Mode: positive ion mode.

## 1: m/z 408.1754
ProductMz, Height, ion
245.113, 100.0, C10H17N2O5+
136.076, 72.1, C8H10NO+
70.066, 35.1, 
246.116, 22.0, 
147.045, 16.1, 
213.122, 12.0, 
188.075, 9.8, 
148.063, 9.2, 
323.228, 8.4, 
171.145, 8.1, 
146.060, 7.1, C9H8NO+
371.146, 7.0, 
152.117, 4.9, 
160.033, 4.5, 
213.091, 4.5, C14H13O2+
219.153, 4.5, 
252.121, 4.4, 
280.142, 4.2, 
Interpretation: C19H26N3O7+; most likely C19H25N3O7 as [M+H]+. No structure assigned. Estimated probability 0.92. Observed at 1.2 min.
Candidates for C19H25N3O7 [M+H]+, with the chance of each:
Tyr-Pro-Glu, NC(Cc1ccc(O)cc1)C(=O)N1CCCC1C(=O)NC(CCC(=O)O)C(=O)O, p=0.21
Tyr-Glu-Pro, NC(Cc1ccc(O)cc1)C(=O)NC(CCC(=O)O)C(=O)N1CCCC1C(=O)O, p=0.08
COC(=O)CC(NC(=O)C1CCCN1C(=O)C(N)Cc1ccc(O)cc1)C(=O)O (in silico), p=0.03
other, p=0.68

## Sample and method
Sample origin: Pseudomonas aeruginosa
Mass spectrometer: maXis
Strain: PA14
Method: Bruker maXis LC-MS/MS
Study: MIMB Feature Based Molecular Networking for Metabolite Annotation Sample Data
